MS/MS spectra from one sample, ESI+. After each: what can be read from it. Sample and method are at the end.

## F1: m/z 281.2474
57.0700 999 C4H9+
81.0699 743 C6H9+
55.0545 654 C4H7+
95.0856 596 C7H11+ loss of C11H22O2
109.1008 587 C8H13+ loss of C10H20O2
71.0859 561 C5H11+
67.0546 427 C5H7+
69.0698 411 C5H9+
83.0856 351 C6H11+ loss of C12H22O2
43.0548 345 C3H7+
97.1012 302 C7H13+ loss of C11H20O2
123.1161 193 C9H15+ loss of C9H18O2
79.0537 179 C6H7+
147.1188 139
265.0165 120
107.0850 99 C8H11+ loss of C10H22O2
71.0488 97 C4H7O+
121.1006 87 C9H13+ loss of C9H20O2
105.0674 85
41.0389 84 C3H5+
85.0640 83 C5H9O+ loss of C13H24O
85.1009 77 C6H13+ loss of C12H20O2
155.1422 76 C10H19O+ loss of C8H14O
151.1100 62
73.0459 57
133.0991 56
167.1481 55
93.0689 53 C7H9+ loss of C11H24O2
Result: The ion is best explained as C18H33O2+.

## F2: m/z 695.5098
695.5073 999 C37H73N2NaO6P+ (precursor)
636.4332 518 C34H64NNaO6P+ loss of C3H9N
512.4431 185
86.0958 155 C5H12N+
637.4371 85
146.9814 53 C2H5NaO4P+
139.0144 32
297.9452 28
521.3705 23
441.2848 22
636.2936 21
Result: C37H73N2NaO6P+; most likely C37H73N2O6P as [M+Na]+. No structure assigned. (p = 0.95).

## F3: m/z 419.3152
149.0229 999 C8H5O3+
71.0856 699 C5H11+
85.1014 329 C6H13+
57.0702 329 C4H9+
43.0547 117 C3H7+
150.0254 41
Result: [M+H]+, C26H42O4, O(CCC(C)CC(C)(C)C)C(=O)c1ccccc1C(=O)OCCC(C)CC(C)(C)C, Bis(3,5,5-trimethylhexyl) phthalate [level 2] The spectrum does not separate it from Maxacalcitol (C=C1C(=CC=C2CCCC3(C)C2CCC3C(C)OCCC(C)(C)O)CC(O)CC1O).

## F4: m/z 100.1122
44.0501 999 C2H6N+ loss of C4H8
55.0547 996 C4H7+ loss of C2H7N
58.0295 687
71.9293 363
72.0816 343 C4H10N+ loss of C2H4
72.9369 253
69.0332 246
83.0863 167 C6H11+ loss of NH3
41.0388 164 C3H5+ loss of C3H9N
100.1132 161
56.0506 87
42.0345 84 C2H4N+ loss of C4H10
67.0402 84
70.0642 51 C4H8N+ loss of C2H6
Result: C6H14N+; most likely C6H13N as [M+H]+. No structure assigned. (p = 0.97).
Possible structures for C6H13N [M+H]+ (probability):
CC1CCCCN1, p=13%
Cyclohexylamine, NC1CCCCC1, p=6%
2,5-dimethylpyrrolidine, CC1CCC(C)N1, p=3%
other, p=78%

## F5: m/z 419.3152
149.0230 999 C8H5O3+
71.0859 720 C5H11+
57.0703 386 C4H9+
85.1015 350 C6H13+
43.0548 97 C3H7+
Result: [M+H]+, C26H42O4, CC(CCOC(=O)c1ccccc1C(=O)OCCC(C)CC(C)(C)C)CC(C)(C)C, Bis(3,5,5-trimethylhexyl) phthalate [level 2] Stereochemistry is not determined.

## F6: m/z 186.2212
186.2204 999 C12H28N+ (precursor)
130.1590 531 C8H20N+ loss of C4H8
57.0707 445 C4H9+ loss of C8H19N
74.0966 333 C4H12N+ loss of C8H16
41.0391 242 C3H5+ loss of C9H23N
128.1421 55 C8H18N+ loss of C4H10
Result: Composition C12H28N+; not identified further. Likely class: Organonitrogen compounds. (p = 1.00).

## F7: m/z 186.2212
186.2210 999 C12H28N+ (precursor)
130.1589 609 C8H20N+ loss of C4H8
57.0705 343 C4H9+ loss of C8H19N
74.0968 169 C4H12N+ loss of C8H16
41.0387 162 C3H5+ loss of C9H23N
128.1430 66 C8H18N+ loss of C4H10
60.0449 32
86.0973 30
79.0538 27
Result: Composition C12H28N+; not identified further. (p = 1.00).

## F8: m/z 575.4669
557.4549 999 C36H61O4+ loss of H2O
171.1010 803 C9H15O3+
125.0948 340 C8H13O+
157.0838 337
539.4407 294
575.4635 294 C36H63O5+ (precursor)
521.4312 176 C36H57O2+ loss of 3 H2O
403.3495 133
558.4561 126
109.1006 122 C8H13+
387.3599 119 C27H47O+ loss of C9H16O4
279.2309 104 C18H31O2+
441.2948 100
151.1497 95
195.1364 84 C12H19O2+
153.0910 77 C9H13O2+
97.1003 73 C7H13+
369.3235 66
441.3603 65
83.0855 65 C6H11+
69.0335 64 C4H5O+
293.2423 62
283.2301 62
385.3423 57
219.2115 52 C16H27+
475.4062 51
447.3452 50 C28H47O4+ loss of C8H16O
291.2275 50
Result: Composition C36H63O5+; not identified further. (p = 0.95).

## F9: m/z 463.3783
177.0907 999 C11H13O2+
445.3670 698 C29H49O3+ loss of H2O
46.0656 529
57.0702 287 C4H9+
71.0854 270 C5H11+
463.3763 214 C29H51O4+ (precursor)
43.0183 193 C2H3O+
139.0757 184 C8H11O2+
165.0902 173 C10H13O2+
111.1166 161 C8H15+
83.0857 152 C6H11+
417.3674 151
69.0695 147 C5H9+
427.3560 133 C29H47O2+ loss of 2 H2O
167.0697 132 C9H11O3+
81.0692 132 C6H9+
97.1013 127 C7H13+
179.1057 127 C11H15O2+
403.3512 122
181.0841 108
95.0859 108 C7H11+
399.3584 105
189.1234 99
333.2445 94
137.0580 89
446.3736 84
235.1333 72 C14H19O3+
400.3679 71
Result: C29H51O4+; most likely C29H50O4 as [M+H]+. No structure assigned. (p = 0.92).
Possible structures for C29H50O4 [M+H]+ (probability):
Alpha-Tocospiro A, CC(=O)C1(O)C(C)=C(C)C(=O)C12CCC(C)(CCCC(C)CCCC(C)CCCC(C)C)O2, p=8%
CC(=O)C12OC(C)(CCCC(C)CCCC(C)CCCC(C)C)CCC1(O)C(=O)C(C)=C2C, p=7%
CC1=C(C)C(=O)C2(CCC(C)(O)CCCC(C)CCCC(C)CCCC(C)C)OC2(C)C1=O, p=6%
CC1=C(C)C2(OO)OC(C)(CCCC(C)CCCC(C)CCCC(C)C)CCC2=C(C)C1=O, p=4%
other, p=75%

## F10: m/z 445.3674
139.0751 999 C8H11O2+
97.1008 478 C7H13+
69.0697 420 C5H9+
445.3677 341 C29H49O3+ (precursor)
95.0835 336
81.0703 334 C6H9+
109.1007 331 C8H13+
71.0858 306 C5H11+
57.0707 278 C4H9+
125.1336 216
83.0859 203 C6H11+
55.0544 187 C4H7+
123.1171 174 C9H15+
307.2966 172
111.1162 163 C8H15+
289.2846 150
177.0901 149 C11H13O2+
217.1237 134
231.1360 129 C15H19O2+
137.1340 124
137.0576 122
165.0536 112 C9H9O3+
137.0951 109 C9H13O+
149.0251 108
427.3578 107 C29H47O2+ loss of H2O
123.0803 104 C8H11O+
175.1430 99
164.1510 96
Result: Composition C29H49O3+; not identified further. (p = 0.98).

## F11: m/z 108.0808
108.0803 999 C7H10N+ (precursor)
41.0387 150 C3H5+ loss of C4H5N
80.0497 115 C5H6N+ loss of C2H4
67.0542 113 C5H7+ loss of C2H3N
81.0555 77
65.0388 59 C5H5+ loss of C2H5N
92.0503 20 C6H6N+ loss of CH4
105.0724 20
67.0767 8
Result: Composition C7H10N+; not identified further. Likely class: Pyridines and derivatives. (p = 1.00).

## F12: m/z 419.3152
149.0229 999 C8H5O3+
71.0857 711 C5H11+
57.0703 480 C4H9+
85.1011 379 C6H13+
43.0548 131 C3H7+
Result: Level 2: Bis(3,5,5-trimethylhexyl) phthalate | C26H42O4 | [M+H]+ | C(C)(CCOC(=O)c1ccccc1C(=O)OCCC(C)CC(C)(C)C)CC(C)(C)C Ambiguous: Maxacalcitol (C=C1C(=CC=C2CCCC3(C)C2CCC3C(C)OCCC(C)(C)O)CC(O)CC1O) fits too.

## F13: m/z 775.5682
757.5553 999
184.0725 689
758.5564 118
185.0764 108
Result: No confident match or formula.

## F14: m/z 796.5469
796.5445 999 C42H80NNaO9P+ (precursor)
737.4697 202 C39H71NaO9P+ loss of C3H9N
613.4796 91
86.0966 38 C5H12N+
778.5320 31
184.0714 20
738.4741 19
614.4802 9
Result: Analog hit: PC 34:1 | [M+Na]+ | delta +13.9793 | +O -H2. (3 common, 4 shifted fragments) Likely C42H80NO9P, observed as [M+Na]+. Suggests CH2 oxidized to a carbonyl. Treat the relationship as a lead only.

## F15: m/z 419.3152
149.0228 999 C8H5O3+
71.0857 675 C5H11+
57.0702 435 C4H9+
85.1012 312 C6H13+
43.0546 128 C3H7+
Result: [M+H]+ of Bis(3,5,5-trimethylhexyl) phthalate (C26H42O4); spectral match. CC(CCOC(=O)c1ccccc1C(=O)OCCC(C)CC(C)(C)C)CC(C)(C)C A positional isomer or stereoisomer could give the same spectrum.

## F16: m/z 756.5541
184.0724 999 C5H15NO4P+
756.5523 956 C42H79NO8P+ (precursor)
Result: Level 3: PC 34:3 | C42H78NO8P | [M+H]+.

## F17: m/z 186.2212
186.2213 999 C12H28N+ (precursor)
130.1593 497 C8H20N+ (*N(CCCC)CCCC)
57.0702 431 C4H9+ (*CCCC)
74.0970 196 C4H12N+ loss of C8H16
41.0389 191
128.1439 85 C8H18N+ (*N(CCCC)CCCC)
100.9562 26
Result: Neutral formula C12H27N ([M+H]+); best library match Tributylamine, SMILES CCCCN(CCCC)CCCC.

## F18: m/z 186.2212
186.2203 999 C12H28N+ (precursor)
130.1586 578 C8H20N+ loss of C4H8
57.0702 332 C4H9+ loss of C8H19N
74.0973 217 C4H12N+ loss of C8H16
41.0390 199 C3H5+ loss of C9H23N
72.0816 63 C4H10N+ loss of C8H18
44.0143 36
59.0330 36
Result: Composition C12H28N+; not identified further. Likely class: Organonitrogen compounds. (p = 1.00).

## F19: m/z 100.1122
44.0502 999 C2H6N+ loss of C4H8
55.0545 461 C4H7+ loss of C2H7N
71.9294 394
58.0294 347
72.0808 323 C4H10N+ loss of C2H4
100.1122 204 C6H14N+ (precursor)
55.9347 90
72.9382 83
69.0347 76
67.0409 51
71.9511 45
Result: C6H14N+; most likely C6H13N as [M+H]+. No structure assigned. (p = 0.97).
Possible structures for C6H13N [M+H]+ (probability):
CC1CCCCN1, p=13%
Cyclohexylamine, NC1CCCCC1, p=6%
2,5-dimethylpyrrolidine, CC1CCC(C)N1, p=3%
other, p=78%

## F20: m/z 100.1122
44.0501 999 C2H6N+ loss of C4H8
72.0810 560 C4H10N+ loss of C2H4
55.0544 510 C4H7+ loss of C2H7N
58.0294 442
71.9303 403
72.9368 284
100.1124 175 C6H14N+ (precursor)
41.0383 160 C3H5+ loss of C3H9N
55.9353 120
83.0847 89 C6H11+ loss of NH3
67.9345 81
71.0489 80
69.0345 77
81.9772 53
71.9491 52
56.9337 42
43.0538 41 C3H7+ loss of C3H7N
98.0613 40
Result: C6H14N+; most likely C6H13N as [M+H]+. No structure assigned. (p = 0.96).
Possible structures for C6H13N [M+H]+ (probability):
CC1CCCCN1, p=13%
Cyclohexylamine, NC1CCCCC1, p=6%
2,5-dimethylpyrrolidine, CC1CCC(C)N1, p=3%
other, p=78%

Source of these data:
Sample origin: Homo sapiens
MS platform: 6545 Q-TOF LC/MS
Data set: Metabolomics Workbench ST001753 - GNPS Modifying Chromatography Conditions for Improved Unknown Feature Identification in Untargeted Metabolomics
Tags: GNPS
